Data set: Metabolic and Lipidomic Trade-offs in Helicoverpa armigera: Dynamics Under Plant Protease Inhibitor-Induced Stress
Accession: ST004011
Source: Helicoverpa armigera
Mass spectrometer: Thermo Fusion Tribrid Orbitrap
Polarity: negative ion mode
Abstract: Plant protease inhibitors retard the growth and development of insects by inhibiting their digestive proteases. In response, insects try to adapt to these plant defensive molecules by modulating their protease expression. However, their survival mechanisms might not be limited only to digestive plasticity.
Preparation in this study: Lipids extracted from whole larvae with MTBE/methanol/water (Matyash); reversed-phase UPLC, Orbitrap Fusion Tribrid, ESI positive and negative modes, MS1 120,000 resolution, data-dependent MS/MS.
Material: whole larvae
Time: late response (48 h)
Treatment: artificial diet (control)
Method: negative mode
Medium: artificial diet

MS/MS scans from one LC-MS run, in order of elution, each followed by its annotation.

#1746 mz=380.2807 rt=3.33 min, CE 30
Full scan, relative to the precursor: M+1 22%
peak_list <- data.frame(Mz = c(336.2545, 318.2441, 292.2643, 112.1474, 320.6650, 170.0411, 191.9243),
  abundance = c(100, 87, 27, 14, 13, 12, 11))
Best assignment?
The ion is C22H38NO4-. Confidence 0.99.
Fragment ions: 292.2643 = C19H34NO- (loss of C3H4O3) | 318.2441 = C20H32NO2- (loss of C2H6O2) | 336.2545 = C20H34NO3- (loss of C2H4O)

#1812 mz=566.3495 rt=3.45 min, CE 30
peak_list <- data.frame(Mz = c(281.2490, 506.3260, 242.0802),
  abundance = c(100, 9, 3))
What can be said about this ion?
C27H53NO9P-; most likely C26H52NO7P as [M+HCOO]-. No structure assigned. Class: Glycerophospholipids. Confidence 0.98.
Fragment ions: 281.2490 = C18H33O2- | 506.3260 = C25H49NO7P- (loss of C2H4O2)

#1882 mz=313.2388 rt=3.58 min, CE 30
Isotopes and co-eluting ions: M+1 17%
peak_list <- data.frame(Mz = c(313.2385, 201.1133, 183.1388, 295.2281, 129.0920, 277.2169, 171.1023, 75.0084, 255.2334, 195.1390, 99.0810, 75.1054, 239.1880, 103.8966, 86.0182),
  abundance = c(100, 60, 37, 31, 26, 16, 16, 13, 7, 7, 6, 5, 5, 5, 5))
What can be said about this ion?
C18H33O4-; most likely C18H34O4 as [M-H]-. No structure assigned. Class: Fatty Acyls. Confidence 0.97.
Fragment ions: 75.0084 = C2H3O3- | 99.0810 = C6H11O- | 129.0920 = C7H13O2- | 171.1023 = C9H15O3- | 183.1388 = C11H19O2- | 195.1390 = C12H19O2- | 201.1133 = C10H17O4- | 255.2334 = C16H31O2- (loss of C2H2O2) | 277.2169 = C18H29O2- (loss of 2 H2O) | 295.2281 = C18H31O3- (loss of H2O) | 313.2385 = precursor

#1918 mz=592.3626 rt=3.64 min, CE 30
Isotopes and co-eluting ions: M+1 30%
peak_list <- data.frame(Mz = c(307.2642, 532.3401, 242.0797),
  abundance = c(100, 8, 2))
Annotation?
Level 3: LPC 20:2 | C28H54NO7P | [M+HCOO]-. Double-bond position and branching are not determined.
Fragment ions: 307.2642 = C20H35O2- | 532.3401 = C27H51NO7P- (loss of C2H4O2)

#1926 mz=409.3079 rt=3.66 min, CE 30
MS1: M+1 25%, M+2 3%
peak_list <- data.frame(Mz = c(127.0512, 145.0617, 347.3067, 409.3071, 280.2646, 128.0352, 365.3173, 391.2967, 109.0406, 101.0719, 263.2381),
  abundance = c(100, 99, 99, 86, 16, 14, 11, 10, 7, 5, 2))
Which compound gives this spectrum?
The ion is C23H41N2O4-. Class: Carboxylic acids and derivatives. Confidence 1.00.
Fragment ions: 101.0719 = C4H9N2O- | 109.0406 = C5H5N2O- | 127.0512 = C5H7N2O2- | 128.0352 = C5H6NO3- | 145.0617 = C5H9N2O3- | 280.2646 = C18H34NO- | 347.3067 = C22H39N2O- (loss of CH2O3) | 365.3173 = C22H41N2O2- (loss of CO2) | 391.2967 = C23H39N2O3- (loss of H2O) | 409.3071 = precursor

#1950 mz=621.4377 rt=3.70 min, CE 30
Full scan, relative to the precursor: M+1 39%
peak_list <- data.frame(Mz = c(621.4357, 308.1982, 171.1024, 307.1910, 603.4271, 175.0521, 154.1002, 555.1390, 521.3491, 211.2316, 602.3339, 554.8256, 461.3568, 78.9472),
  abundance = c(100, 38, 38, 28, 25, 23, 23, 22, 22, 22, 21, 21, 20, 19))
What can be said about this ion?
The ion is C36H61O8-. Confidence 0.92.
Structure candidates for C35H60O6 [M+HCOO]-, most likely first: Daucosterol, CCC(CCC(C)C1CCC2C3CC=C4CC(OC5OC(CO)C(O)C(O)C5O)CCC4(C)C3CCC12C)C(C)C (0.21) | something else (0.79)
Fragment ions: 171.1024 = C9H15O3- | 307.1910 = C18H27O4- | 308.1982 = C18H28O4-• | 521.3491 = C30H49O7- | 603.4271 = C36H59O7- (loss of H2O) | 621.4357 = precursor

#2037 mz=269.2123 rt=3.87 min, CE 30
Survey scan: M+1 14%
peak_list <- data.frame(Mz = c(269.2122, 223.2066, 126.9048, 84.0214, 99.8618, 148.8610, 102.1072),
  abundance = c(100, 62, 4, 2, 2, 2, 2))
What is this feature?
The ion is C16H29O3-. Confidence 0.97.
Fragment ions: 223.2066 = C15H27O- (loss of CH2O2) | 269.2122 = precursor

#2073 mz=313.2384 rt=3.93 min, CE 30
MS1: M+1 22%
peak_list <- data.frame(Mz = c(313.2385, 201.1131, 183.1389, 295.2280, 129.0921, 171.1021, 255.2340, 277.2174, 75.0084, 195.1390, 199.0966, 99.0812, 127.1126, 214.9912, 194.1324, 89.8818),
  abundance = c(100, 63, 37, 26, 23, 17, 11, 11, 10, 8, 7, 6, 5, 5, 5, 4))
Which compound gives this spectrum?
The ion is C18H33O4-. Class: Fatty Acyls. Confidence 1.00.
Fragment ions: 75.0084 = C2H3O3- | 99.0812 = C6H11O- | 127.1126 = C8H15O- | 129.0921 = C7H13O2- | 171.1021 = C9H15O3- | 183.1389 = C11H19O2- | 195.1390 = C12H19O2- | 199.0966 = C10H15O4- | 201.1131 = C10H17O4- | 255.2340 = C16H31O2- (loss of C2H2O2) | 277.2174 = C18H29O2- (loss of 2 H2O) | 295.2280 = C18H31O3- (loss of H2O) | 313.2385 = precursor

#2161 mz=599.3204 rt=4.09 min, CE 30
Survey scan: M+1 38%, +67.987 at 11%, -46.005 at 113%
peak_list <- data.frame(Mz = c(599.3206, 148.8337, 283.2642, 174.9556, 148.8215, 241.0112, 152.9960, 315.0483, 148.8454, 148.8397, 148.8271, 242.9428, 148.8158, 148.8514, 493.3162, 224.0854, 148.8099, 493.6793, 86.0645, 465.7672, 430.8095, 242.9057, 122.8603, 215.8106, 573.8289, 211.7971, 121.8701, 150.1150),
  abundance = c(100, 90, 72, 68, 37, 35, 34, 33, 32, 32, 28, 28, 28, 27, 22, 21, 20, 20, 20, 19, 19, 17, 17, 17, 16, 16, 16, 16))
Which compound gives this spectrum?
lysophosphatidylinositol; LPI 18:0; C27H53O12P; [M-H]-.
Fragment ions: 152.9960 = C3H6O5P- | 224.0854 = C15H12O2-• | 241.0112 = C6H10O8P- | 283.2642 = C18H35O2- | 315.0483 = C9H16O10P- | 599.3206 = precursor

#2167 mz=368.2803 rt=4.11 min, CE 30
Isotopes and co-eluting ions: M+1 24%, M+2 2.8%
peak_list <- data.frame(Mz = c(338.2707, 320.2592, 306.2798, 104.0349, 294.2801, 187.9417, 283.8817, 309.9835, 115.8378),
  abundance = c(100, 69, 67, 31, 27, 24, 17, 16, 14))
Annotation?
C21H38NO4-; most likely C21H39NO4 as [M-H]-. No structure assigned. Class: Carboxylic acids and derivatives. Confidence 0.97.
Fragment ions: 104.0349 = C3H6NO3- | 294.2801 = C19H36NO- (loss of C2H2O3) | 306.2798 = C20H36NO- (loss of CH2O3) | 320.2592 = C20H34NO2- (loss of CH4O2) | 338.2707 = C20H36NO3- (loss of CH2O)

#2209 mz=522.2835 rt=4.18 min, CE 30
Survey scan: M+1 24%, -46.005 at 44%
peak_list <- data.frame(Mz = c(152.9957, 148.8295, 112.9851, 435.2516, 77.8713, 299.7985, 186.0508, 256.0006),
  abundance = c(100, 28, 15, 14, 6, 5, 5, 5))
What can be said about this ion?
The ion is C24H45NO9P-. Class: Glycerophospholipids. Confidence 0.96.
Fragment ions: 152.9957 = C3H6O5P- | 256.0006 = C9H7NO6P- | 435.2516 = C21H40O7P- (loss of C3H5NO2)

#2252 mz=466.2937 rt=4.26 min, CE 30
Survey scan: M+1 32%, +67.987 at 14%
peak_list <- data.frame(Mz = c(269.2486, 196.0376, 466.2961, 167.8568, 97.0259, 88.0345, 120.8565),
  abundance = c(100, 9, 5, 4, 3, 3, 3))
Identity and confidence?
lysophosphatidylethanolamine; LPE 17:0; C22H46NO7P; [M-H]-.
Fragment ions: 196.0376 = C5H11NO5P- | 269.2486 = C17H33O2- | 466.2961 = precursor

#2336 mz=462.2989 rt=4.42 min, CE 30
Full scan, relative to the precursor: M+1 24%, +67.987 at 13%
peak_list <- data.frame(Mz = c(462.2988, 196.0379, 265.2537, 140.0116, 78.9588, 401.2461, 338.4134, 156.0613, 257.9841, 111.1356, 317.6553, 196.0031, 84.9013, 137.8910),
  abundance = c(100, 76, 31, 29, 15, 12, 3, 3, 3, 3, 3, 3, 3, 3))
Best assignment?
The ion is C23H45NO6P-. Class: Glycerophospholipids. Confidence 0.99.
Fragment ions: 78.9588 = O3P- | 140.0116 = C2H7NO4P- | 196.0379 = C5H11NO5P- | 265.2537 = C18H33O- | 401.2461 = C21H38O5P- (loss of C2H7NO) | 462.2988 = precursor

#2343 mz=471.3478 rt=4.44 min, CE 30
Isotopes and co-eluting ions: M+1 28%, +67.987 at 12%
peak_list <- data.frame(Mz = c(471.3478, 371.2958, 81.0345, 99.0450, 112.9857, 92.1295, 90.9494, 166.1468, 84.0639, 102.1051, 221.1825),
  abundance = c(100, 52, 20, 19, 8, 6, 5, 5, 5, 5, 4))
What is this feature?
The ion is C30H47O4-. Confidence 0.96.
Fragment ions: 81.0345 = C5H5O- | 99.0450 = C5H7O2- | 371.2958 = C25H39O2- | 471.3478 = precursor

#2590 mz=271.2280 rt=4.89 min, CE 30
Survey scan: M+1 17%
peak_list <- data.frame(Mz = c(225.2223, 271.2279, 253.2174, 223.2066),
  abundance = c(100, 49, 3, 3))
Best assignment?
The ion is C16H31O3-. Class: Fatty Acyls. Confidence 1.00.
Fragment ions: 225.2223 = C15H29O- (loss of CH2O2) | 271.2279 = precursor

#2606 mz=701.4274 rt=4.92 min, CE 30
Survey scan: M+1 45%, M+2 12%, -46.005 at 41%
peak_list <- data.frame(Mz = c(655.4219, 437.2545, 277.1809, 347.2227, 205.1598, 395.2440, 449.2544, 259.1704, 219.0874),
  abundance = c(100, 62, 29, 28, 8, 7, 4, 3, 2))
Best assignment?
The ion is C40H61O10-. Confidence 0.98.
Fragment ions: 205.1598 = C14H21O- | 277.1809 = C17H25O3- | 347.2227 = C21H31O4- | 395.2440 = C22H35O6- | 437.2545 = C24H37O7- | 655.4219 = C39H59O8- (loss of CH2O2)

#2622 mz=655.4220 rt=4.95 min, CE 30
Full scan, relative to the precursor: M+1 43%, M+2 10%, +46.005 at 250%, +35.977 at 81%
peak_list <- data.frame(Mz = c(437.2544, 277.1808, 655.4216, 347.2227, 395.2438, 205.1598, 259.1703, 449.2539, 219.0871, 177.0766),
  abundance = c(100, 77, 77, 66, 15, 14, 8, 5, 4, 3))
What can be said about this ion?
C39H59O8-; most likely C39H60O8 as [M-H]-. No structure assigned. Class: Benzene and substituted derivatives. Confidence 1.00.
Structure candidates for C39H60O8 [M-H]-, most likely first: CC(C)(C)c1cc(CCC(=O)OCC(CO)(CO)COC(=O)CCc2cc(C(C)(C)C)c(O)c(C(C)(C)C)c2)cc(C(C)(C)C)c1O (0.55) | something else (0.45)
Fragment ions: 205.1598 = C14H21O- | 219.0871 = C9H15O6- | 259.1703 = C17H23O2- | 277.1808 = C17H25O3- | 347.2227 = C21H31O4- | 395.2438 = C22H35O6- | 437.2544 = C24H37O7- | 449.2539 = C25H37O7- | 655.4216 = precursor

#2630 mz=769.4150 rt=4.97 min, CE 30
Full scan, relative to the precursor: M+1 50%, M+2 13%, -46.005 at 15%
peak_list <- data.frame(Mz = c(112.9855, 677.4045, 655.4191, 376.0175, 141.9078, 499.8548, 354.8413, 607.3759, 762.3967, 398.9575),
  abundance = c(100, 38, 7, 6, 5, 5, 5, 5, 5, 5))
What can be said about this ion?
The ion is C41H60F3O10-. Class: Benzene and substituted derivatives. Another ion of the same compound would help confirm this. Confidence 0.96.
Fragment ions: 112.9855 = C2F3O2- | 607.3759 = C39H50F3O2-

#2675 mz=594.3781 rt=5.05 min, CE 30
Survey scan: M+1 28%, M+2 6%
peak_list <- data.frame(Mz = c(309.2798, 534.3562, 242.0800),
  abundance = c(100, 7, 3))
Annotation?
[M+HCOO]- of LPC 20:1, C28H56NO7P (rule-based lipid annotation).
Fragment ions: 309.2798 = C20H37O2- | 534.3562 = C27H53NO7P- (loss of C2H4O2)

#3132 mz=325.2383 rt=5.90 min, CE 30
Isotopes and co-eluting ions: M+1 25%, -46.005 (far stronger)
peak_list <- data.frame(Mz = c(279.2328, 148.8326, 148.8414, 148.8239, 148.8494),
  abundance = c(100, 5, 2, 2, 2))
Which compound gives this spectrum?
The ion is C19H33O4-. Class: Fatty Acyls. Confidence 0.96.
Fragment ions: 279.2328 = C18H31O2- (loss of CH2O2)

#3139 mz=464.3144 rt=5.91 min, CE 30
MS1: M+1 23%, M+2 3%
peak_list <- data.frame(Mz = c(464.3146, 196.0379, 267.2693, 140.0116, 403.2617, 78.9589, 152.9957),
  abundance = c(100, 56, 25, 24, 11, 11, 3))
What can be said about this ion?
The ion is C23H47NO6P-. Class: Glycerophospholipids. Confidence 1.00.
Fragment ions: 78.9589 = O3P- | 140.0116 = C2H7NO4P- | 152.9957 = C3H6O5P- | 196.0379 = C5H11NO5P- | 267.2693 = C18H35O- | 403.2617 = C21H40O5P- (loss of C2H7NO) | 464.3146 = precursor

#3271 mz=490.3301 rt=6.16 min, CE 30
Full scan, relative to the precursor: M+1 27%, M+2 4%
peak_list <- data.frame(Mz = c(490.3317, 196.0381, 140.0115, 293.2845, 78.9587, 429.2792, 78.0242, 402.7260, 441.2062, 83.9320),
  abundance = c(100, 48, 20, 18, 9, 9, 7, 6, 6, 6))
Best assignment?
The ion is C25H49NO6P-. Class: Glycerophospholipids. Confidence 0.99.
Fragment ions: 78.9587 = O3P- | 140.0115 = C2H7NO4P- | 196.0381 = C5H11NO5P- | 293.2845 = C20H37O- | 429.2792 = C23H42O5P- (loss of C2H7NO) | 490.3317 = precursor
